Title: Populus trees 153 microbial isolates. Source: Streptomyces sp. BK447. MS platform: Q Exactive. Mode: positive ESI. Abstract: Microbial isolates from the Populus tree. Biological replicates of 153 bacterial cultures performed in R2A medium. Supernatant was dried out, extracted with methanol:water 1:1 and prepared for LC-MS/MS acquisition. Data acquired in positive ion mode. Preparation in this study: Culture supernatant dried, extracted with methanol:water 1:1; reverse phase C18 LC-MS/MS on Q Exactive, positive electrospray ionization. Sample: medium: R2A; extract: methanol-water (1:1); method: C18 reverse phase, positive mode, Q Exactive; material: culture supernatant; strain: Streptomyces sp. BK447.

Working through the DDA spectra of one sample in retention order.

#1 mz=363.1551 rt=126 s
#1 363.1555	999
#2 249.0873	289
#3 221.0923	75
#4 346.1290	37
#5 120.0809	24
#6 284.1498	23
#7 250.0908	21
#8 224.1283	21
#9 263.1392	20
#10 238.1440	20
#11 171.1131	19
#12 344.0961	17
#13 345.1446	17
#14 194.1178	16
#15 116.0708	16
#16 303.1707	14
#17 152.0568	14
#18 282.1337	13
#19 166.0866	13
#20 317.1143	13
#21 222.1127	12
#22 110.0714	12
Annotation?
Tentative composition C18H23N2O6+. Estimated probability 0.84.
Peaks: m/z 363.1555 C18H23N2O6+ precursor; m/z 346.1290 C18H20NO6+; m/z 345.1446 C18H21N2O5+; m/z 317.1143 C16H17N2O5+; m/z 282.1337 C14H20NO5+; m/z 263.1392 C14H19N2O3+; m/z 249.0873 C12H13N2O4+; m/z 238.1440 C13H20NO3+; m/z 224.1283 C12H18NO3+; m/z 222.1127 C12H16NO3+; m/z 221.0923 C11H13N2O3+; m/z 194.1178 C11H16NO2+; m/z 171.1131 C8H15N2O2+; m/z 166.0866 C9H12NO2+; m/z 116.0708 C5H10NO2+

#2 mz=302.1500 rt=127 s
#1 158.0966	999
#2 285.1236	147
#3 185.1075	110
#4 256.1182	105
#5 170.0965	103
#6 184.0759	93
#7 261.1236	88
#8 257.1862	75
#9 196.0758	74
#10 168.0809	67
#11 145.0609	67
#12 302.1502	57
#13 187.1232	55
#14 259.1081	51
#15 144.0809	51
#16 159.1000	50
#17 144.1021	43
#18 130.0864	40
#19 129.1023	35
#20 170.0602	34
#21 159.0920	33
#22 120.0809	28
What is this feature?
Ion formula C16H20N3O3+; adduct and structure open. Estimated probability 1.00.
Peaks: m/z 302.1502 C16H20N3O3+ precursor; m/z 285.1236 C16H17N2O3+; m/z 261.1236 C14H17N2O3+; m/z 259.1081 C14H15N2O3+; m/z 196.0758 C13H10NO+; m/z 187.1232 C12H15N2+; m/z 185.1075 C12H13N2+; m/z 184.0759 C12H10NO+; m/z 170.0965 C12H12N+; m/z 168.0809 C12H10N+; m/z 158.0966 C11H12N+; m/z 145.0609 C5H9N2O3+; m/z 144.1021 C7H14NO2+; m/z 144.0809 C10H10N+; m/z 130.0864 C6H12NO2+

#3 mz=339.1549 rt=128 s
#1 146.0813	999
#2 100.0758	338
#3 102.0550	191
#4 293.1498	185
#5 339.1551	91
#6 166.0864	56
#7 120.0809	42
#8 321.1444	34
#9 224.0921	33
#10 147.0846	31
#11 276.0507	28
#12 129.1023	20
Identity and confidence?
Likely formula C16H22N2O6 ([M+H]+, ion C16H23N2O6+). Class: Carboxylic acids and derivatives. Estimated probability 1.00.
Peaks: m/z 339.1551 C16H23N2O6+ precursor; m/z 293.1498 C15H21N2O4+; m/z 166.0864 C9H12NO2+; m/z 146.0813 C6H12NO3+; m/z 102.0550 C4H8NO2+; m/z 100.0758 C5H10NO+
